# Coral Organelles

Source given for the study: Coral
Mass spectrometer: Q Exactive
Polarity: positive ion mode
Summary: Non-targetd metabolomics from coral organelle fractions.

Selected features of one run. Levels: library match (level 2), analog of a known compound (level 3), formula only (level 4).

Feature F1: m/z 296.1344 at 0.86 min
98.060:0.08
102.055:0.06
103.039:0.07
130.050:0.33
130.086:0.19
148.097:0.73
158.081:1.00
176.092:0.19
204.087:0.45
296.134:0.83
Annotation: Best ion formula, uncertain: C11H22NO8+.
Annotated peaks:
98.060 C5H8NO+
102.055 C4H8NO2+
103.039 C4H7O3+
130.050 C5H8NO3+
130.086 C6H12NO2+
148.097 C6H14NO3+
158.081 C7H12NO3+
176.092 C7H14NO4+
204.087 C8H14NO5+ (C3H8O3 lost)
296.134 precursor

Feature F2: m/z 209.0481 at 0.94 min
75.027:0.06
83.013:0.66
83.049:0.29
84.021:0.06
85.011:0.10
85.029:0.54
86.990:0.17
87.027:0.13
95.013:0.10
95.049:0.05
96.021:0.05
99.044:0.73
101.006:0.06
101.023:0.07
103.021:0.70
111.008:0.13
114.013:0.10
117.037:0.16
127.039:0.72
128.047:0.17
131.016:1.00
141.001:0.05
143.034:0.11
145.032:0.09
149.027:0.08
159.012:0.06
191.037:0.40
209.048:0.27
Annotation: Composition C7H13O5S+; not identified further.
Annotated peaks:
75.027 C3H7S+
83.013 C4H3O2+
83.049 C5H7O+
85.011 C4H5S+
85.029 C4H5O2+
86.990 C3H3OS+
87.027 C4H7S+
95.013 C5H3O2+
95.049 C6H7O+
99.044 C5H7O2+
101.006 C4H5OS+
101.023 C4H5O3+
103.021 C4H7OS+
111.008 C5H3O3+ (C2H10O2S lost)
117.037 C5H9OS+ (C2H4O4 lost)
127.039 C6H7O3+ (CH6O2S lost)
131.016 C5H7O2S+ (C2H6O3 lost)
141.001 C6H5O2S+ (CH8O3 lost)
143.034 C6H7O4+ (CH6OS lost)
145.032 C6H9O2S+ (CH2O2 + H2O lost)
149.027 C5H9O3S+ (C2H4O2 lost)
159.012 C6H7O3S+ (CH6O2 lost)
191.037 C7H11O4S+ (H2O lost)
209.048 precursor

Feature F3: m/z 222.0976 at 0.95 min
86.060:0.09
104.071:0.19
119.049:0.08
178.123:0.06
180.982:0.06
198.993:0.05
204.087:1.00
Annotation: Ion C8H16NO6+; neutral C8H15NO6, RDBE 2; structure open.
Annotated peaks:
86.060 C4H8NO+
104.071 C4H10NO2+
204.087 C8H14NO5+ (H2O lost)

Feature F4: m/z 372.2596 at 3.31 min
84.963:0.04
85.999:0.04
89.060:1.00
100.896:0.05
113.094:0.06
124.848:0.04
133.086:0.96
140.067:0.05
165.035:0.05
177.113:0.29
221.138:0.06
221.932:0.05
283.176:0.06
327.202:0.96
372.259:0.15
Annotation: Likely formula C16H34O8 ([M+NH4]+, ion C16H38NO8+).
Possible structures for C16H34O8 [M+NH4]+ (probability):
20% CCOCCOCCOCCOCCOCCOCCOCCO
80% something else
Annotated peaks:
89.060 C4H9O2+
133.086 C6H13O3+
177.113 C8H17O4+
283.176 C12H27O7+ (C4H11NO lost)
327.202 C14H31O8+ (C2H7N lost)
372.259 precursor

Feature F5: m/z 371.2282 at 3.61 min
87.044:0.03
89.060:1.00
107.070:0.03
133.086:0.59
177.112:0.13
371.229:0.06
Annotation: C16H34O9, seen as [M+H]+; assigned to Octaethylene glycol, OCCOCCOCCOCCOCCOCCOCCOCCO. Likely class: Organooxygen compounds.
Possible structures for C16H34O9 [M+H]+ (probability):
92% Octaethylene glycol, OCCOCCOCCOCCOCCOCCOCCOCCO
8% something else
Annotated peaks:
89.060 C4H9O2+ (piece *CCOCCO)
133.086 C6H13O3+ (piece *CCOCCOCCO)
177.112 C8H17O4+ (piece *CCOCCOCCOCCO)
371.229 precursor

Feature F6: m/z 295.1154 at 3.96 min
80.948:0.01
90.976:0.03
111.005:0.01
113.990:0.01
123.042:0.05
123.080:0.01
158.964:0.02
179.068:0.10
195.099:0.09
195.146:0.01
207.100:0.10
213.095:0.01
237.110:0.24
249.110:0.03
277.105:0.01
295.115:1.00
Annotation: Composition C13H20NaO6+; not identified further.
Annotated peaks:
111.005 C3H4NaO3+
195.099 C9H16NaO3+
207.100 C10H16NaO3+ (C3H4O3 lost)
237.110 C11H18NaO4+ (C2H2O2 lost)
249.110 C12H18NaO4+ (CH2O2 lost)
295.115 precursor

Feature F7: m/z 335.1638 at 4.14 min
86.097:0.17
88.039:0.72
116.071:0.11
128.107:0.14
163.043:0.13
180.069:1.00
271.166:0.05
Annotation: Likely formula C14H26N2O5S ([M+H]+, ion C14H27N2O5S+). Likely class: Carboxylic acids and derivatives.
Annotated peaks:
86.097 C5H12N+
88.039 C3H6NO2+
116.071 C5H10NO2+
128.107 C7H14NO+
163.043 C6H11O3S+
180.069 C6H14NO3S+
271.166 C13H23N2O4+ (CH4OS lost)

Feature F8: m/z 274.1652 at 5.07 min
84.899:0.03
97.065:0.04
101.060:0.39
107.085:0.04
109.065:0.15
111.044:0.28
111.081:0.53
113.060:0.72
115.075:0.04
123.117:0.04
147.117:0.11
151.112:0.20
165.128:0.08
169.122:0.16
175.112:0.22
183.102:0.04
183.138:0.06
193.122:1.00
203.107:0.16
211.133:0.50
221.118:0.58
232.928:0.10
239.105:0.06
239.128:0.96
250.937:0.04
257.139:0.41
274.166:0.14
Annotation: Composition C13H24NO5+; not identified further.
Annotated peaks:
101.060 C5H9O2+
107.085 C8H11+
109.065 C7H9O+
111.044 C6H7O2+
111.081 C7H11O+
113.060 C6H9O2+
147.117 C11H15+
151.112 C10H15O+
165.128 C11H17O+
169.122 C10H17O2+
175.112 C12H15O+ (CH9NO4 lost)
183.102 C10H15O3+ (C3H9NO2 lost)
183.138 C11H19O2+ (C2H5NO3 lost)
193.122 C12H17O2+ (CH7NO3 lost)
203.107 C13H15O2+ (H9NO3 lost)
211.133 C12H19O3+ (CH5NO2 lost)
221.118 C13H17O3+ (2 H2O + NH3 lost)
239.128 C13H19O4+ (H2O + NH3 lost)
257.139 C13H21O5+ (NH3 lost)
274.166 precursor

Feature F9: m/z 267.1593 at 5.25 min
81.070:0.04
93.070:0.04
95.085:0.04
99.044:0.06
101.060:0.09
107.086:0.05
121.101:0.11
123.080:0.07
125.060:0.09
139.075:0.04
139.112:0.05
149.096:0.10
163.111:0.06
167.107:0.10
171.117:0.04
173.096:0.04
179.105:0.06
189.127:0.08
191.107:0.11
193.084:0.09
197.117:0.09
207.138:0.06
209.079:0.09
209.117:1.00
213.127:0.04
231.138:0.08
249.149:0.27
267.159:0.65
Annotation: Composition C15H23O4+; not identified further.
Annotated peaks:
81.070 C6H9+
93.070 C7H9+
99.044 C5H7O2+
101.060 C5H9O2+
107.086 C8H11+
121.101 C9H13+
125.060 C7H9O2+
139.112 C9H15O+
149.096 C10H13O+
163.111 C11H15O+
167.107 C10H15O2+
171.117 C13H15+ (C2H8O4 lost)
189.127 C13H17O+ (C2H6O3 lost)
191.107 C12H15O2+ (C3H8O2 lost)
197.117 C11H17O3+ (C4H6O lost)
207.138 C13H19O2+ (C2H4O2 lost)
209.117 C12H17O3+ (C3H6O lost)
231.138 C15H19O2+ (2 H2O lost)
249.149 C15H21O3+ (H2O lost)
267.159 precursor

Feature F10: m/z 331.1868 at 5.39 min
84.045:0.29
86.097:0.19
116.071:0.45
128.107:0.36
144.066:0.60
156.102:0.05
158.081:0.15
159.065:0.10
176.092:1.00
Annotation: Likely formula C15H26N2O6 ([M+H]+, ion C15H27N2O6+). Likely class: Carboxylic acids and derivatives.
Possible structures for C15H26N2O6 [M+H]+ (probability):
50% COC(=O)CCC(NC(=O)C(CC(C)C)NC(C)=O)C(=O)OC
50% something else
Annotated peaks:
84.045 C4H6NO+
86.097 C5H12N+
116.071 C5H10NO2+
128.107 C7H14NO+
144.066 C6H10NO3+
156.102 C8H14NO2+
158.081 C7H12NO3+
159.065 C7H11O4+
176.092 C7H14NO4+

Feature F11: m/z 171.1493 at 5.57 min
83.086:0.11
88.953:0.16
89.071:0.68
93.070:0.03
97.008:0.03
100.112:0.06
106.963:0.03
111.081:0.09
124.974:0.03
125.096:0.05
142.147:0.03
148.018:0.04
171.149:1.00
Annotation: Likely formula C9H18N2O ([M+H]+, ion C9H19N2O+).
Possible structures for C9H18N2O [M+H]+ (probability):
8% 2-amino-N-cyclohexylpropanamide, CC(N)C(=O)NC1CCCCC1
4% 2-(methylamino)-N-(1-methylcyclopentyl)acetamide, CNCC(=O)NC1(C)CCCC1
4% 1-Cyclohexyl-3-ethylurea, CCNC(=O)NC1CCCCC1
84% something else
Annotated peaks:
83.086 C6H11+ (C3H8N2O lost)
89.071 C3H9N2O+ (C6H10 lost)
93.070 C7H9+ (C2H10N2O lost)
100.112 C6H14N+ (C3H5NO lost)
111.081 C7H11O+ (C2H8N2 lost)
125.096 C8H13O+ (CH6N2 lost)
171.149 precursor

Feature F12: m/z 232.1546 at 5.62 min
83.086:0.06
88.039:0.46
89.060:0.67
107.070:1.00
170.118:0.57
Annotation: Composition C11H22NO4+; not identified further.
Annotated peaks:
83.086 C6H11+
88.039 C3H6NO2+
89.060 C4H9O2+
107.070 C4H11O3+
170.118 C9H16NO2+ (C2H6O2 lost)

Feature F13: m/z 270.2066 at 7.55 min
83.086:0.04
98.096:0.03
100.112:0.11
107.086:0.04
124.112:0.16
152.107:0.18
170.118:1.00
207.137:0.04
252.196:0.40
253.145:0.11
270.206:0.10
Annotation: Likely formula C15H27NO3 ([M+H]+, ion C15H28NO3+).
Annotated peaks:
83.086 C6H11+
100.112 C6H14N+
124.112 C8H14N+
152.107 C9H14NO+
170.118 C9H16NO2+
252.196 C15H26NO2+ (H2O lost)
270.206 precursor

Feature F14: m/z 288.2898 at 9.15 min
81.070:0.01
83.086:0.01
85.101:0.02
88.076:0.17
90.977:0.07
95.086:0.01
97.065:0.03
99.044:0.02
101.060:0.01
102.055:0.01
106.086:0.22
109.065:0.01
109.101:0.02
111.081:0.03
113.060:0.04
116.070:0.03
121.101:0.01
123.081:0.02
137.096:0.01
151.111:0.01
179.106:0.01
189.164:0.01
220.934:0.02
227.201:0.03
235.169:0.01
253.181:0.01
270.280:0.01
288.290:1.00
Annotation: Composition C17H38NO2+; not identified further.
Annotated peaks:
83.086 C6H11+
85.101 C6H13+
95.086 C7H11+
97.065 C6H9O+
101.060 C5H9O2+
109.101 C8H13+
111.081 C7H11O+
121.101 C9H13+
288.290 precursor

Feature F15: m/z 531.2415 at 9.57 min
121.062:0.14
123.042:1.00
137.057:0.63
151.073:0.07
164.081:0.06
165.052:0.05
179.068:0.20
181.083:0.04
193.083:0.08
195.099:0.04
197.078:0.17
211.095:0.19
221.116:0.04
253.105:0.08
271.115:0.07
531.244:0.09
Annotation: No confident match or formula.

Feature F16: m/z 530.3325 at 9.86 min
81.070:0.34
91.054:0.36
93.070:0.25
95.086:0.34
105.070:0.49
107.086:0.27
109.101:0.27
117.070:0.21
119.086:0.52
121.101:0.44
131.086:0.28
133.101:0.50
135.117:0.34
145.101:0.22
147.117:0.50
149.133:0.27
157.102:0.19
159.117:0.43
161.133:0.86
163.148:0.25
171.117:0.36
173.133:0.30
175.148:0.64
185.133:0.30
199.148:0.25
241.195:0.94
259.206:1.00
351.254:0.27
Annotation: Likely formula C27H44O9 ([M+NH4]+, ion C27H48NO9+).
Annotated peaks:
81.070 C6H9+
91.054 C7H7+
93.070 C7H9+
95.086 C7H11+
105.070 C8H9+
107.086 C8H11+
109.101 C8H13+
117.070 C9H9+
119.086 C9H11+
121.101 C9H13+
131.086 C10H11+
133.101 C10H13+
135.117 C10H15+
145.101 C11H13+
147.117 C11H15+
149.133 C11H17+
157.102 C12H13+
159.117 C12H15+
161.133 C12H17+
163.148 C12H19+
171.117 C13H15+
173.133 C13H17+
175.148 C13H19+
185.133 C14H17+
199.148 C15H19+
241.195 C18H25+
259.206 C18H27O+
351.254 C21H35O4+

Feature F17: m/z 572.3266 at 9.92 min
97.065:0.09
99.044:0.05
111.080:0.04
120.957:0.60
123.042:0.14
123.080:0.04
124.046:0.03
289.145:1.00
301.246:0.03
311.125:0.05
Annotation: No annotation.

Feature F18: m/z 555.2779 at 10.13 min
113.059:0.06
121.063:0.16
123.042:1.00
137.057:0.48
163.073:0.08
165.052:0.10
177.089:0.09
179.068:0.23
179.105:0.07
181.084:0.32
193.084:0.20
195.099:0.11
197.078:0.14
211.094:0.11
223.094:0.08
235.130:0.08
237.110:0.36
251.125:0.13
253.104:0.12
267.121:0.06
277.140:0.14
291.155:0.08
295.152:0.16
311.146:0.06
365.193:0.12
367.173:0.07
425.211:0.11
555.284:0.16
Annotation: No confident match or formula.

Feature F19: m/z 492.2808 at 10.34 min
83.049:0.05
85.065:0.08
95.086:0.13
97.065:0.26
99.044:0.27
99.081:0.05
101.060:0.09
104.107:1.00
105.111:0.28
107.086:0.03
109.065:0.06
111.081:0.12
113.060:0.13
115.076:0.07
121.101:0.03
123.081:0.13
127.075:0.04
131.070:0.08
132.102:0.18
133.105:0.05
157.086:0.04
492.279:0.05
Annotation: Composition C23H42NO10+; not identified further. Another ion of the same compound would help confirm this.
Annotated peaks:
83.049 C5H7O+
85.065 C5H9O+
95.086 C7H11+
97.065 C6H9O+
99.044 C5H7O2+
99.081 C6H11O+
101.060 C5H9O2+
109.065 C7H9O+
111.081 C7H11O+
113.060 C6H9O2+
115.076 C6H11O2+
131.070 C6H11O3+
492.279 precursor

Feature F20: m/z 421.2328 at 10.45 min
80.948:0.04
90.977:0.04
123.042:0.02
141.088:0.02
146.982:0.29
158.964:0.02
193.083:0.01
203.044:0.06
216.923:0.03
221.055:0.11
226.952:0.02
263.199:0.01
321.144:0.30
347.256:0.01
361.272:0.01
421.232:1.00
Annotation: Likely formula C18H39O7P ([M+Na]+, ion C18H39NaO7P+). Likely class: Organic phosphoric acids and derivatives.
Possible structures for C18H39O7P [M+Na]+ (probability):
17% Tri(butoxyethyl)phosphate, CCCCOCCOP(=O)(OCCOCCCC)OCCOCCCC
83% something else
Annotated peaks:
141.088 C6H14NaO2+
146.982 C2H5NaO4P+
203.044 C6H13NaO4P+
221.055 C6H15NaO5P+
321.144 C12H27NaO6P+
421.232 precursor

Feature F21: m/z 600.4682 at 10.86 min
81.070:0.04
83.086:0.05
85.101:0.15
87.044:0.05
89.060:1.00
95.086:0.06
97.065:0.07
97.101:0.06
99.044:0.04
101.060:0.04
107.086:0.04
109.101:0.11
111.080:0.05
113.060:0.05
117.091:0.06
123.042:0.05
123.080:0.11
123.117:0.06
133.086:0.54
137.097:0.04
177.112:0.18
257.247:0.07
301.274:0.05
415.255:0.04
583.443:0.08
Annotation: Formula C30H62O10, ion [M+NH4]+. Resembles Polidocanol (CCCCCCCCCCCCOCCOCCOCCOCCOCCOCCOCCOCCOCCO) but not peak for peak; possibly an isomer. Chain isomers are possible.
Annotated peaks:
85.101 C6H13+
89.060 C4H9O2+
117.091 C6H13O2+
133.086 C6H13O3+
177.112 C8H17O4+
301.274 C18H37O3+

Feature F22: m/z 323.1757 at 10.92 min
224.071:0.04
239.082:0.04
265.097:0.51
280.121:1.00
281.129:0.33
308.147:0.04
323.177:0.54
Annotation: [M+H]+, C20H22N2O2, CC(C)Nc1ccc(NC(C)C)c2c1C(=O)c1ccccc1C2=O, 1,4-Bis(N-isopropylamino)anthraquinone [level 2].
Annotated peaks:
224.071 C14H10NO2+ (C6H13N lost)
239.082 C14H11N2O2+ (C6H12 lost)
265.097 C16H13N2O2+ (C4H10 lost)
280.121 C17H16N2O2+•
281.129 C17H17N2O2+ (C3H6 lost)
323.177 precursor

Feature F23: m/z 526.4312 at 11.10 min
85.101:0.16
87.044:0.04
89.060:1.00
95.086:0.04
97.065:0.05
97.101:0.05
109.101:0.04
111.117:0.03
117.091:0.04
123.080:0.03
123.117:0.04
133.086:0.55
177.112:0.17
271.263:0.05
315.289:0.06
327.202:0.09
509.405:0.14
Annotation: Likely formula C27H56O8 ([M+NH4]+, ion C27H60NO8+). Likely class: Organooxygen compounds.
Possible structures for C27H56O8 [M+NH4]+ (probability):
19% CCCCCCCCCCCCCOCCOCCOCCOCCOCCOCCOCCO
10% CCCCCCCCCCCC(C)OCCOCCOCCOCCOCCOCCOCCO (in silico)
71% something else
Annotated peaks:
85.101 C6H13+
97.065 C6H9O+
97.101 C7H13+
109.101 C8H13+
117.091 C6H13O2+
271.263 C17H35O2+
327.202 C14H31O8+
509.405 C27H57O8+ (NH3 lost)

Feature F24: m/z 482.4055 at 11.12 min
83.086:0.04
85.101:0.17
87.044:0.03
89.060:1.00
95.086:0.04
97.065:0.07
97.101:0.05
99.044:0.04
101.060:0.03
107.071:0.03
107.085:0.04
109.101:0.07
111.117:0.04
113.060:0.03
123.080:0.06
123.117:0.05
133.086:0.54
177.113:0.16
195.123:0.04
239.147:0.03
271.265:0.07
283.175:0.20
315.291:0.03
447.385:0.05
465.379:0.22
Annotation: Likely formula C25H52O7 ([M+NH4]+, ion C25H56NO7+). Likely class: Organooxygen compounds.
Possible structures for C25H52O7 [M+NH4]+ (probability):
30% CCCCCCCCCCCCCOCCOCCOCCOCCOCCOCCO
9% CC(C)CCCCCCCCCCOCCOCCOCCOCCOCCOCCO
61% something else
Annotated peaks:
83.086 C6H11+
85.101 C6H13+
95.086 C7H11+
97.065 C6H9O+
97.101 C7H13+
107.085 C8H11+
109.101 C8H13+
111.117 C8H15+
123.117 C9H15+
283.175 C12H27O7+
465.379 C25H53O7+ (NH3 lost)

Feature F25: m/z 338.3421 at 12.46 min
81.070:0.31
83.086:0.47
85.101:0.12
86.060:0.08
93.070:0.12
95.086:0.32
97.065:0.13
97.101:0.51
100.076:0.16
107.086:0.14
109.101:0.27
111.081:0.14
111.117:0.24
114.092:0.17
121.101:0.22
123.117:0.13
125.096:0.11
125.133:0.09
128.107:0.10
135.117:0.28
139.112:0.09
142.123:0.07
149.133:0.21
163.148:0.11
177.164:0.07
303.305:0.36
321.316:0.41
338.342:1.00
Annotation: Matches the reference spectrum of FA 22:1 amide: C22H43NO, ion [M+H]+.
Annotated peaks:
81.070 C6H9+
83.086 C6H11+
85.101 C6H13+
86.060 C4H8NO+
93.070 C7H9+
95.086 C7H11+
97.065 C6H9O+
97.101 C7H13+
100.076 C5H10NO+
107.086 C8H11+
109.101 C8H13+
111.081 C7H11O+
111.117 C8H15+
114.092 C6H12NO+
121.101 C9H13+
123.117 C9H15+
125.096 C8H13O+
125.133 C9H17+
128.107 C7H14NO+
135.117 C10H15+
139.112 C9H15O+
142.123 C8H16NO+
149.133 C11H17+
163.148 C12H19+
177.164 C13H21+
303.305 C22H39+ (H2O + NH3 lost)
321.316 C22H41O+ (NH3 lost)
338.342 precursor
